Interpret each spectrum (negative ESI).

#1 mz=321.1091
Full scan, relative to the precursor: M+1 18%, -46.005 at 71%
Mz=169.062, rel=68, annotation=C7H9N2O3- / Mz=226.951, rel=4 / Mz=275.104, rel=100, annotation=C14H15N2O4-
Annotation?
Composition C15H17N2O6-; not identified further. Class: Carboxylic acids and derivatives. It comes off at 183 s. Energy setting: 30.

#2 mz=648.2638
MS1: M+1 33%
Mz=110.025, rel=8, annotation=C5H4NO2- / Mz=128.035, rel=4 / Mz=187.072, rel=16, annotation=C7H11N2O4- / Mz=244.094, rel=4 / Mz=333.157, rel=4, annotation=C16H21N4O4- / Mz=370.173, rel=4 / Mz=390.178, rel=6 / Mz=414.163, rel=11, annotation=C16H24N5O8- / Mz=448.184, rel=4, annotation=C20H26N5O7- / Mz=543.217, rel=4 / Mz=618.253, rel=100, annotation=C27H36N7O10- / Mz=619.256, rel=5 / Mz=648.264, rel=7, annotation=C28H38N7O11- precursor
Identity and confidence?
Likely formula C28H39N7O11 ([M-H]-, ion C28H38N7O11-). It comes off at 185 s. Energy setting: 30.

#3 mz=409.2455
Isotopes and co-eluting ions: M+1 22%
Mz=114.056, rel=17, annotation=C5H8NO2- / Mz=125.072, rel=5, annotation=C6H9N2O- / Mz=169.135, rel=8, annotation=C9H17N2O- / Mz=193.099, rel=5, annotation=C10H13N2O2- / Mz=195.113, rel=7, annotation=C10H15N2O2- / Mz=197.130, rel=71, annotation=C10H17N2O2- / Mz=211.109, rel=99, annotation=C10H15N2O3- / Mz=214.157, rel=3 / Mz=294.182, rel=9, annotation=C15H24N3O3- / Mz=365.256, rel=85, annotation=C19H33N4O3- / Mz=409.245, rel=100, annotation=C20H33N4O5- precursor
What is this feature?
Composition C20H33N4O5-; not identified further. Class: Polypeptides. It comes off at 190 s. Energy setting: 30.

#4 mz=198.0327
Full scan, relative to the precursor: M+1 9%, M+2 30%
Mz=72.009, rel=44, annotation=C2H2NO2- / Mz=116.051, rel=4, annotation=C8H6N- / Mz=118.066, rel=5, annotation=C8H8N- / Mz=125.016, rel=27, annotation=C7H6Cl- / Mz=137.016, rel=25, annotation=C8H6Cl- / Mz=162.056, rel=13, annotation=C9H8NO2- / Mz=181.006, rel=100, annotation=C9H6ClO2- / Mz=198.033, rel=40, annotation=C9H9ClNO2- precursor
What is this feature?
Composition C9H9ClNO2-; not identified further. Class: Carboxylic acids and derivatives. It comes off at 190 s. Energy setting: 30.

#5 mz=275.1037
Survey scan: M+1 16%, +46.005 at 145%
Mz=151.051, rel=9, annotation=C7H7N2O2- / Mz=169.062, rel=100, annotation=C7H9N2O3- / Mz=275.104, rel=13, annotation=C14H15N2O4- precursor
Which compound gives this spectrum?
Composition C14H15N2O4-; not identified further. Class: Carboxylic acids and derivatives. It comes off at 183 s. Energy setting: 30.

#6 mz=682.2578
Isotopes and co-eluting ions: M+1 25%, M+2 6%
Mz=110.025, rel=12, annotation=C5H4NO2- / Mz=128.035, rel=100, annotation=C5H6NO3- / Mz=146.046, rel=14, annotation=C5H8NO4- / Mz=187.073, rel=11, annotation=C7H11N2O4- / Mz=262.120, rel=5, annotation=C13H16N3O3- / Mz=272.126, rel=7, annotation=C11H18N3O5- / Mz=316.114, rel=13, annotation=C24H14N- / Mz=334.141, rel=15, annotation=C16H20N3O5- / Mz=391.162, rel=67 / Mz=406.163, rel=4 / Mz=445.171, rel=10, annotation=C20H29O11- / Mz=463.183, rel=64 / Mz=475.184, rel=5, annotation=C22H27N4O8- / Mz=476.216, rel=7, annotation=C22H30N5O7- / Mz=520.205, rel=73, annotation=C23H30N5O9- / Mz=562.216, rel=4, annotation=C25H32N5O10- / Mz=592.225, rel=53, annotation=C26H34N5O11- / Mz=682.250, rel=5, annotation=C29H40N5O14- precursor
What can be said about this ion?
Likely formula C29H41N5O14 ([M-H]-, ion C29H40N5O14-). Class: Carboxylic acids and derivatives. It comes off at 189 s. Energy setting: 30.
Possible structures for C29H41N5O14 [M-H]- (probability): O=C(O)CCC(NC(=O)CNC(=O)C1CC(O)CN1C(=O)C(Cc1ccccc1)NC(=O)CNCC(=O)C(O)C(O)C(O)CO)C(=O)O (in silico), p=0.21; not listed, p=0.79

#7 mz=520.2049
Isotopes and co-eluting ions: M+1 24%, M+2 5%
Mz=74.025, rel=5, annotation=C2H4NO2- / Mz=110.025, rel=22, annotation=C5H4NO2- / Mz=128.035, rel=100, annotation=C5H6NO3- / Mz=129.039, rel=18 / Mz=130.051, rel=7, annotation=C5H8NO3- / Mz=146.046, rel=19, annotation=C5H8NO4- / Mz=169.062, rel=5, annotation=C7H9N2O3- / Mz=187.073, rel=18, annotation=C7H11N2O4- / Mz=188.076, rel=6 / Mz=203.083, rel=5, annotation=C11H11N2O2- / Mz=272.125, rel=12, annotation=C11H18N3O5- / Mz=273.127, rel=9 / Mz=274.087, rel=5, annotation=C18H12NO2- / Mz=292.097, rel=7, annotation=C18H14NO3- / Mz=335.144, rel=4 / Mz=391.162, rel=22, annotation=C18H23N4O6- / Mz=392.165, rel=42 / Mz=477.218, rel=4
Best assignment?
Composition C23H30N5O9-; not identified further. Class: Carboxylic acids and derivatives. It comes off at 191 s. Energy setting: 30.

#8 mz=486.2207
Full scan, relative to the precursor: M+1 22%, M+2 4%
Mz=74.025, rel=4 / Mz=110.025, rel=17, annotation=C5H4NO2- / Mz=128.035, rel=100, annotation=C5H6NO3- / Mz=130.051, rel=6, annotation=C5H8NO3- / Mz=145.062, rel=6, annotation=C5H9N2O3- / Mz=146.046, rel=16, annotation=C5H8NO4- / Mz=169.062, rel=4, annotation=C7H9N2O3- / Mz=169.098, rel=4, annotation=C8H13N2O2- / Mz=187.073, rel=17, annotation=C7H11N2O4- / Mz=228.136, rel=3 / Mz=272.125, rel=17, annotation=C11H18N3O5- / Mz=300.156, rel=7, annotation=C13H22N3O5- / Mz=316.114, rel=4, annotation=C12H18N3O7- / Mz=357.178, rel=63, annotation=C15H25N4O6- / Mz=442.232, rel=6, annotation=C19H32N5O7- / Mz=486.219, rel=20, annotation=C20H32N5O9- precursor
What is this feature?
Composition C20H32N5O9-; not identified further. May be an in-source fragment. It comes off at 185 s. Energy setting: 30.

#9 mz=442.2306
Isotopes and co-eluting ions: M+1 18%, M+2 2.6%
Mz=127.051, rel=73, annotation=C5H7N2O2- / Mz=128.035, rel=64, annotation=C5H6NO3- / Mz=145.062, rel=26, annotation=C5H9N2O3- / Mz=169.098, rel=20, annotation=C8H13N2O2- / Mz=198.125, rel=62, annotation=C9H16N3O2- / Mz=199.128, rel=35 / Mz=209.129, rel=26, annotation=C11H17N2O2- / Mz=210.133, rel=23 / Mz=224.104, rel=29, annotation=C10H14N3O3- / Mz=225.108, rel=28 / Mz=242.114, rel=100, annotation=C10H16N3O4- / Mz=243.118, rel=86 / Mz=284.126, rel=21, annotation=C12H18N3O5- / Mz=323.088, rel=25 / Mz=369.235, rel=24 / Mz=413.227, rel=27, annotation=C18H31N5O6-• / Mz=425.227, rel=20, annotation=C19H31N5O6-• / Mz=442.231, rel=27, annotation=C19H32N5O7- precursor
What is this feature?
Likely formula C19H33N5O7 ([M-H]-, ion C19H32N5O7-). It comes off at 183 s. Energy setting: 30.

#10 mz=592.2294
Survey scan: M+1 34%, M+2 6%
Mz=127.051, rel=12, annotation=C5H7N2O2- / Mz=128.035, rel=4, annotation=C5H6NO3- / Mz=130.087, rel=3 / Mz=138.056, rel=5, annotation=C7H8NO2- / Mz=145.062, rel=4 / Mz=210.077, rel=16, annotation=C10H12NO4- / Mz=217.065, rel=29 / Mz=234.092, rel=8 / Mz=243.062, rel=4 / Mz=272.113, rel=11, annotation=C10H16N4O5-• / Mz=299.136, rel=27, annotation=C12H19N4O5- / Mz=329.165, rel=5 / Mz=338.135, rel=4 / Mz=345.123, rel=11 / Mz=348.111, rel=5 / Mz=363.134, rel=100 / Mz=574.219, rel=6, annotation=C23H36N5O10S-
What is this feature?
Likely formula C23H39N5O11S ([M-H]-, ion C23H38N5O11S-). Class: Polypeptides. It comes off at 190 s. Energy setting: 30.

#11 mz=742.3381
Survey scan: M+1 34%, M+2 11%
Mz=144.078, rel=3 / Mz=227.104, rel=7, annotation=C10H15N2O4- / Mz=351.130, rel=8 / Mz=371.193, rel=16 / Mz=446.204, rel=9 / Mz=579.242, rel=100 / Mz=580.244, rel=7 / Mz=724.327, rel=11, annotation=C36H44F2N7O7-
What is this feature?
Ion C36H46F2N7O8-; neutral C36H47F2N7O8, RDBE 16; structure open. It comes off at 188 s. Energy setting: 30.

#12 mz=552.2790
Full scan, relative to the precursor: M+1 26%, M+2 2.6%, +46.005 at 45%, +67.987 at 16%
Mz=74.025, rel=11, annotation=C2H4NO2- / Mz=145.062, rel=2, annotation=C5H9N2O3- / Mz=167.083, rel=4, annotation=C8H11N2O2- / Mz=170.094, rel=7, annotation=C7H12N3O2- / Mz=185.094, rel=3, annotation=C8H13N2O3- / Mz=198.124, rel=7, annotation=C9H16N3O2- / Mz=242.115, rel=15, annotation=C10H16N3O4- / Mz=252.135, rel=3, annotation=C12H18N3O3- / Mz=255.146, rel=7 / Mz=269.162, rel=3, annotation=C12H21N4O3- / Mz=299.137, rel=7, annotation=C12H19N4O5- / Mz=326.183, rel=17, annotation=C14H24N5O4- / Mz=327.168, rel=3, annotation=C14H23N4O5- / Mz=433.256, rel=4 / Mz=451.269, rel=2 / Mz=477.246, rel=8, annotation=C22H33N6O6- / Mz=495.256, rel=3, annotation=C22H35N6O7- / Mz=552.279, rel=100, annotation=C24H38N7O8- precursor
Best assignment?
Likely formula C24H39N7O8 ([M-H]-, ion C24H38N7O8-). Class: Polypeptides. It comes off at 184 s. Energy setting: 30.
Possible structures for C24H39N7O8 [M-H]- (probability): CC(NC(=O)C1CCCN1C(=O)CNC(=O)C(NC(=O)C1CCCN1C(=O)CN)C(C)C)C(=O)NCC(=O)O (in silico), p=0.21; not listed, p=0.79

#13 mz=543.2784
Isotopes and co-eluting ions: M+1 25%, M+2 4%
Mz=128.035, rel=6, annotation=C5H6NO3- / Mz=167.046, rel=4, annotation=C7H7N2O3- / Mz=184.073, rel=6, annotation=C7H10N3O3- / Mz=213.124, rel=11, annotation=C10H17N2O3- / Mz=270.146, rel=4 / Mz=414.199, rel=6, annotation=C17H28N5O7- / Mz=455.226, rel=28, annotation=C19H31N6O7- / Mz=499.252, rel=100, annotation=C21H35N6O8-
What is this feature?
Likely formula C23H40N6O9 ([M-H]-, ion C23H39N6O9-). Class: Carboxylic acids and derivatives. It comes off at 184 s. Energy setting: 30.
Possible structures for C23H40N6O9 [M-H]- (probability): CC(C)C(NC(=O)C1CCCN1C(=O)C(NC(=O)C(CCC(N)=O)NC(=O)C(N)C(C)O)C(C)O)C(=O)O (in silico), p=0.15; not listed, p=0.85

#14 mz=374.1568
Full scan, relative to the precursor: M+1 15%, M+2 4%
Mz=101.072, rel=4 / Mz=109.017, rel=20, annotation=C5H3NO2-• / Mz=127.051, rel=17, annotation=C5H7N2O2- / Mz=130.087, rel=4, annotation=C6H12NO2- / Mz=138.056, rel=5, annotation=C7H8NO2- / Mz=145.062, rel=100, annotation=C5H9N2O3- / Mz=155.082, rel=7, annotation=C7H11N2O2- / Mz=166.087, rel=12, annotation=C9H12NO2- / Mz=199.072, rel=6, annotation=C8H11N2O4- / Mz=210.077, rel=54, annotation=C10H12NO4- / Mz=243.062, rel=5, annotation=C9H11N2O6- / Mz=356.146, rel=7, annotation=C15H22N3O7-
What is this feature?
Likely formula C15H25N3O8 ([M-H]-, ion C15H24N3O8-). Class: Polypeptides. It comes off at 184 s. Energy setting: 30.
Possible structures for C15H25N3O8 [M-H]- (probability): Glu-Asp-Ile, CCC(C)C(NC(=O)C(CC(=O)O)NC(=O)C(N)CCC(=O)O)C(=O)O, p=0.18; Glu-Asp-Leu, CC(C)CC(NC(=O)C(CC(=O)O)NC(=O)C(N)CCC(=O)O)C(=O)O, p=0.09; not listed, p=0.73

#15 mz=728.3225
Mz=128.035, rel=13, annotation=C5H6NO3- / Mz=167.046, rel=7, annotation=C7H7N2O3- / Mz=281.124, rel=6, annotation=C11H21O8- / Mz=284.125, rel=17, annotation=C12H18N3O5- / Mz=398.204, rel=20 / Mz=455.226, rel=26, annotation=C19H31N6O7- / Mz=467.189, rel=8 / Mz=566.258, rel=35 / Mz=581.235, rel=7 / Mz=611.243, rel=5, annotation=C24H35N8O11- / Mz=680.301, rel=31, annotation=C28H42N9O11- / Mz=681.291, rel=6 / Mz=692.299, rel=6, annotation=C29H42N9O11- / Mz=693.287, rel=6 / Mz=698.311, rel=32, annotation=C28H44N9O12- / Mz=710.312, rel=25, annotation=C29H44N9O12- / Mz=711.297, rel=18, annotation=C29H43N8O13- / Mz=728.322, rel=100, annotation=C29H46N9O13- precursor
Best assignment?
Likely formula C29H47N9O13 ([M-H]-, ion C29H46N9O13-). It comes off at 186 s. Energy setting: 30.

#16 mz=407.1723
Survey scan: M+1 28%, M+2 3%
Mz=74.025, rel=4, annotation=C2H4NO2- / Mz=116.051, rel=7, annotation=C8H6N- / Mz=159.093, rel=6, annotation=C10H11N2- / Mz=203.083, rel=100, annotation=C11H11N2O2- / Mz=227.104, rel=4, annotation=C10H15N2O4-
What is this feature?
Composition C22H23N4O4-; not identified further. Class: Carboxylic acids and derivatives. It comes off at 189 s. Energy setting: 30.

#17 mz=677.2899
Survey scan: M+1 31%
Mz=110.025, rel=2, annotation=C5H4NO2- / Mz=127.051, rel=3, annotation=C5H7N2O2- / Mz=128.035, rel=2, annotation=C5H6NO3- / Mz=153.067, rel=2, annotation=C7H9N2O2- / Mz=167.046, rel=4, annotation=C7H7N2O3- / Mz=184.073, rel=2, annotation=C7H10N3O3- / Mz=187.072, rel=4, annotation=C7H11N2O4- / Mz=242.115, rel=3 / Mz=264.099, rel=7, annotation=C12H14N3O4- / Mz=281.126, rel=3, annotation=C12H17N4O4- / Mz=284.126, rel=2, annotation=C13H14N7O- / Mz=321.159, rel=5, annotation=C16H17N8- / Mz=341.147, rel=3 / Mz=412.182, rel=3, annotation=C16H30NO11- / Mz=489.210, rel=8 / Mz=509.237, rel=27, annotation=C22H33N6O8- / Mz=510.239, rel=1 / Mz=677.289, rel=100, annotation=C29H41N8O11- precursor
What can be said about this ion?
Likely formula C29H42N8O11 ([M-H]-, ion C29H41N8O11-). Class: Polypeptides. It comes off at 183 s. Energy setting: 30.

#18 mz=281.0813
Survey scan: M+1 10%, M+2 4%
Mz=80.965, rel=46, annotation=HO3S- / Mz=86.025, rel=5, annotation=C3H4NO2- / Mz=121.992, rel=13, annotation=C2H4NO3S- / Mz=130.087, rel=17, annotation=C6H12NO2- / Mz=149.986, rel=6, annotation=C3H4NO4S- / Mz=155.119, rel=11, annotation=C8H15N2O- / Mz=199.109, rel=52, annotation=C9H15N2O3- / Mz=199.133, rel=2 / Mz=237.092, rel=6, annotation=C8H17N2O4S- / Mz=281.081, rel=100, annotation=C9H17N2O6S- precursor
What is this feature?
Likely formula C9H18N2O6S ([M-H]-, ion C9H17N2O6S-). Class: Carboxylic acids and derivatives. It comes off at 186 s. Energy setting: 30.
Possible structures for C9H18N2O6S [M-H]- (probability): 2-[(2-amino-3-sulfopropanoyl)amino]-3-methylpentanoic acid, CCC(C)C(NC(=O)C(N)CS(=O)(=O)O)C(=O)O, p=0.26; CC(C)CC(NC(=O)C(N)CS(=O)(=O)O)C(=O)O (in silico), p=0.08; not listed, p=0.66

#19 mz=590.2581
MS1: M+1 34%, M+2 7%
Mz=74.025, rel=5, annotation=C2H4NO2- / Mz=110.024, rel=2, annotation=C5H4NO2- / Mz=128.035, rel=9, annotation=C5H6NO3- / Mz=145.062, rel=4, annotation=C5H9N2O3- / Mz=185.056, rel=6, annotation=C7H9N2O4- / Mz=186.088, rel=12, annotation=C7H12N3O3- / Mz=203.083, rel=4, annotation=C11H11N2O2- / Mz=216.099, rel=4, annotation=C8H14N3O4- / Mz=255.110, rel=2, annotation=C10H15N4O4- / Mz=273.121, rel=3 / Mz=316.130, rel=6, annotation=C16H18N3O4- / Mz=342.178, rel=8, annotation=C14H24N5O5- / Mz=372.166, rel=2, annotation=C17H26NO8- / Mz=386.168, rel=34, annotation=C15H24N5O7- / Mz=390.178, rel=26, annotation=C18H24N5O5- / Mz=428.215, rel=4, annotation=C18H30N5O7- / Mz=500.234, rel=2 / Mz=590.258, rel=100, annotation=C26H36N7O9- precursor
What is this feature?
Likely formula C26H37N7O9 ([M-H]-, ion C26H36N7O9-). It comes off at 190 s. Energy setting: 30.

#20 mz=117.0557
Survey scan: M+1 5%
Mz=71.050, rel=44, annotation=C4H7O- / Mz=73.029, rel=9, annotation=C3H5O2- / Mz=117.056, rel=100, annotation=C5H9O3- precursor
Identity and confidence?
Composition C5H9O3-; not identified further. Class: Fatty Acyls. It comes off at 184 s. Energy setting: 30.

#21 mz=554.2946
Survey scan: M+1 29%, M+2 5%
Mz=73.041, rel=6, annotation=C2H5N2O- / Mz=127.051, rel=3, annotation=C5H7N2O2- / Mz=128.035, rel=2, annotation=C5H6NO3- / Mz=145.062, rel=5, annotation=C5H9N2O3- / Mz=153.067, rel=4, annotation=C7H9N2O2- / Mz=172.109, rel=7, annotation=C7H14N3O2- / Mz=180.101, rel=2 / Mz=198.125, rel=2, annotation=C9H16N3O2- / Mz=210.161, rel=5, annotation=C11H20N3O- / Mz=224.104, rel=3, annotation=C10H14N3O3- / Mz=242.115, rel=16, annotation=C10H16N3O4- / Mz=254.151, rel=8, annotation=C12H20N3O3- / Mz=255.146, rel=7, annotation=C11H19N4O3- / Mz=299.136, rel=3, annotation=C12H19N4O5- / Mz=408.225, rel=2, annotation=C19H30N5O5- / Mz=510.304, rel=3, annotation=C23H40N7O6- / Mz=536.284, rel=2, annotation=C24H38N7O7- / Mz=554.294, rel=100, annotation=C24H40N7O8- precursor
Which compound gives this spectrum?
Composition C24H40N7O8-; not identified further. Class: Polypeptides. It comes off at 187 s. Energy setting: 30.

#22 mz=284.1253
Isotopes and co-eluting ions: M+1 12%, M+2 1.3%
Mz=70.030, rel=11, annotation=C3H4NO- / Mz=112.040, rel=8, annotation=C5H6NO2- / Mz=114.056, rel=11, annotation=C5H8NO2- / Mz=116.072, rel=59, annotation=C5H10NO2- / Mz=124.041, rel=10, annotation=C6H6NO2- / Mz=127.087, rel=11, annotation=C6H11N2O- / Mz=130.087, rel=32, annotation=C6H12NO2- / Mz=141.067, rel=47, annotation=C6H9N2O2- / Mz=153.067, rel=7, annotation=C7H9N2O2- / Mz=167.046, rel=84, annotation=C7H7N2O3- / Mz=169.098, rel=9, annotation=C8H13N2O2- / Mz=183.115, rel=15 / Mz=183.150, rel=47 / Mz=227.140, rel=22 / Mz=240.136, rel=100, annotation=C11H18N3O3- / Mz=240.172, rel=20 / Mz=267.099, rel=11, annotation=C12H15N2O5- / Mz=284.125, rel=100, annotation=C12H18N3O5- precursor
Identity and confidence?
Composition C12H18N3O5-; not identified further. Class: Carboxylic acids and derivatives. It comes off at 188 s. Energy setting: 30.

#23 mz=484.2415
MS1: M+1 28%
Mz=127.051, rel=12, annotation=C5H7N2O2- / Mz=128.035, rel=10, annotation=C5H6NO3- / Mz=145.062, rel=9, annotation=C5H9N2O3- / Mz=180.103, rel=7, annotation=C10H14NO2- / Mz=185.093, rel=17, annotation=C8H13N2O3- / Mz=223.109, rel=5, annotation=C11H15N2O3- / Mz=224.105, rel=6, annotation=C10H14N3O3- / Mz=227.140, rel=17, annotation=C11H19N2O3- / Mz=240.135, rel=8, annotation=C11H18N3O3- / Mz=242.115, rel=5, annotation=C10H16N3O4- / Mz=258.146, rel=9, annotation=C11H20N3O4- / Mz=298.141, rel=6, annotation=C13H20N3O5- / Mz=316.152, rel=8, annotation=C13H22N3O6- / Mz=338.136, rel=10, annotation=C15H20N3O6- / Mz=355.200, rel=7, annotation=C18H29NO6-• / Mz=369.176, rel=8 / Mz=466.233, rel=16 / Mz=484.242, rel=100, annotation=C21H34N5O8- precursor
Annotation?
Likely formula C21H35N5O8 ([M-H]-, ion C21H34N5O8-). It comes off at 191 s. Energy setting: 30.

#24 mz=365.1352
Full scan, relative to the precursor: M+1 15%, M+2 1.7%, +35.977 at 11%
Mz=101.024, rel=11, annotation=C4H5O3- / Mz=203.083, rel=100, annotation=C11H11N2O2-
Annotation?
Likely formula C17H22N2O7 ([M-H]-, ion C17H21N2O7-). Class: Carboxylic acids and derivatives. It comes off at 185 s. Energy setting: 30.
Possible structures for C17H22N2O7 [M-H]- (probability): 1-beta-D-Glucopyranosyl-L-tryptophan, NC(Cc1cn(C2OC(CO)C(O)C(O)C2O)c2ccccc12)C(=O)O, p=0.07; N-(1-Deoxy-1-fructosyl)tryptophan, O=C(O)C(Cc1c[nH]c2ccccc12)NCC1(O)OC(CO)C(O)C1O, p=0.05; NC(Cc1c[nH]c2ccccc12)C(=O)OCC1OC(O)C(O)C(O)C1O, p=0.05; NC(Cc1c[nH]c2ccccc12)C(=O)OCC1OC(O)(CO)C(O)C1O, p=0.03; NC(Cc1c[nH]c2ccccc12)C(=O)OC1C(O)OC(CO)C(O)C1O, p=0.03; not listed, p=0.77

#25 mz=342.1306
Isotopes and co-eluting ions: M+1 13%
Mz=74.025, rel=16, annotation=C2H4NO2- / Mz=96.009, rel=6, annotation=C4H2NO2- / Mz=109.017, rel=28, annotation=C5H3NO2-• / Mz=109.041, rel=5, annotation=C5H5N2O- / Mz=116.072, rel=6, annotation=C5H10NO2- / Mz=127.051, rel=100, annotation=C5H7N2O2- / Mz=152.072, rel=18, annotation=C8H10NO2- / Mz=169.098, rel=5, annotation=C8H13N2O2- / Mz=171.078, rel=3 / Mz=196.061, rel=91, annotation=C9H10NO4- / Mz=224.068, rel=4 / Mz=225.052, rel=7, annotation=C9H9N2O5- / Mz=226.120, rel=4, annotation=C10H16N3O3- / Mz=240.172, rel=9 / Mz=241.174, rel=11 / Mz=266.151, rel=4 / Mz=267.155, rel=7 / Mz=298.195, rel=4
What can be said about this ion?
Likely formula C14H21N3O7 ([M-H]-, ion C14H20N3O7-). It comes off at 191 s. Energy setting: 30.
Possible structures for C14H21N3O7 [M-H]- (probability): CC(C)C(NC(=O)C(CC(=O)O)NC(=O)C1CCC(=O)N1)C(=O)O (in silico), p=0.18; not listed, p=0.82

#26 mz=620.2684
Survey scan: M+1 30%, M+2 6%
Mz=68.920, rel=5 / Mz=88.040, rel=2, annotation=C3H6NO2- / Mz=110.025, rel=6, annotation=C5H4NO2- / Mz=167.046, rel=5, annotation=C7H7N2O3- / Mz=169.062, rel=1, annotation=C7H9N2O3- / Mz=185.093, rel=11, annotation=C8H13N2O3- / Mz=242.115, rel=1, annotation=C10H16N3O4- / Mz=264.099, rel=13, annotation=C12H14N3O4- / Mz=311.172, rel=1, annotation=C14H23N4O4- / Mz=323.136, rel=7, annotation=C14H19N4O5- / Mz=355.162, rel=11 / Mz=376.163, rel=2, annotation=C17H22N5O5- / Mz=377.146, rel=2 / Mz=394.173, rel=2 / Mz=414.200, rel=1, annotation=C17H28N5O7- / Mz=452.218, rel=17 / Mz=531.221, rel=7, annotation=C24H31N6O8- / Mz=620.268, rel=100, annotation=C27H38N7O10- precursor
Best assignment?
Likely formula C27H39N7O10 ([M-H]-, ion C27H38N7O10-). Class: Polypeptides. It comes off at 186 s. Energy setting: 30.
Possible structures for C27H39N7O10 [M-H]- (probability): CC(NC(=O)C1CCCN1C(=O)CNC(=O)C1CC(O)CN1C(=O)C1CCCN1C(=O)CNC(=O)C1CCC(=O)N1)C(=O)O (in silico), p=0.20; not listed, p=0.80

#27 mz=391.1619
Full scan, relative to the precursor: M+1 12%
Mz=73.041, rel=12, annotation=C2H5N2O- / Mz=74.025, rel=26, annotation=C2H4NO2- / Mz=100.004, rel=5, annotation=C3H2NO3- / Mz=112.040, rel=6, annotation=C5H6NO2- / Mz=129.067, rel=4 / Mz=130.051, rel=11, annotation=C5H8NO3- / Mz=143.082, rel=13, annotation=C6H11N2O2- / Mz=186.056, rel=4, annotation=C11H8NO2- / Mz=187.072, rel=100, annotation=C7H11N2O4- / Mz=188.073, rel=5 / Mz=198.092, rel=10, annotation=C13H12NO- / Mz=203.083, rel=27, annotation=C11H11N2O2- / Mz=221.093, rel=8, annotation=C11H13N2O3- / Mz=229.156, rel=38 / Mz=255.114, rel=11, annotation=C15H15N2O2- / Mz=273.124, rel=13, annotation=C15H17N2O3- / Mz=301.177, rel=24 / Mz=391.162, rel=30, annotation=C18H23N4O6- precursor
What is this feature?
Composition C18H23N4O6-; not identified further. Class: Carboxylic acids and derivatives. It comes off at 183 s. Energy setting: 30.

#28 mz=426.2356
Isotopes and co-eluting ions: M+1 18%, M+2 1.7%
Mz=87.056, rel=3, annotation=C3H7N2O- / Mz=127.051, rel=32, annotation=C5H7N2O2- / Mz=128.035, rel=4, annotation=C5H6NO3- / Mz=145.062, rel=7, annotation=C5H9N2O3- / Mz=166.124, rel=3, annotation=C10H16NO- / Mz=172.109, rel=3, annotation=C7H14N3O2- / Mz=180.114, rel=10, annotation=C9H14N3O- / Mz=183.114, rel=12, annotation=C9H15N2O2- / Mz=198.125, rel=42, annotation=C9H16N3O2- / Mz=224.104, rel=15, annotation=C10H14N3O3- / Mz=242.114, rel=41, annotation=C10H16N3O4- / Mz=254.187, rel=2, annotation=C13H24N3O2- / Mz=262.156, rel=2, annotation=C14H20N3O2- / Mz=280.167, rel=20, annotation=C14H22N3O3- / Mz=285.193, rel=2, annotation=C13H25N4O3- / Mz=382.246, rel=5, annotation=C18H32N5O4- / Mz=408.225, rel=7, annotation=C19H30N5O5- / Mz=426.235, rel=100, annotation=C19H32N5O6- precursor
Which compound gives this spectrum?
Likely formula C19H33N5O6 ([M-H]-, ion C19H32N5O6-). Class: Polypeptides. It comes off at 184 s. Energy setting: 30.

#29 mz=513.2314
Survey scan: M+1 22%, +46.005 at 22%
Mz=116.072, rel=4, annotation=C5H10NO2- / Mz=213.125, rel=18, annotation=C10H17N2O3- / Mz=341.183, rel=10, annotation=C15H25N4O5- / Mz=421.173, rel=100, annotation=C19H25N4O7- / Mz=469.243, rel=4 / Mz=495.221, rel=28, annotation=C21H31N6O8- / Mz=513.229, rel=12, annotation=C21H33N6O9- precursor
What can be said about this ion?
Likely formula C21H34N6O9 ([M-H]-, ion C21H33N6O9-). Class: Polypeptides. It comes off at 185 s. Energy setting: 30.

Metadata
Organism: Lacticaseibacillus casei
Instrument: Thermo Orbitrap Exploris 120
Study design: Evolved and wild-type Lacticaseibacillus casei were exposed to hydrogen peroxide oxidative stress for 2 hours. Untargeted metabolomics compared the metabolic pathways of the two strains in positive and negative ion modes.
Dose: 1.5 mM
Material: bacterial cells
Medium: MRS
Time: 2 hours
Method: negative ion mode, reversed phase
Genotype: evolved strain
Treatment: hydrogen peroxide oxidative stress
Data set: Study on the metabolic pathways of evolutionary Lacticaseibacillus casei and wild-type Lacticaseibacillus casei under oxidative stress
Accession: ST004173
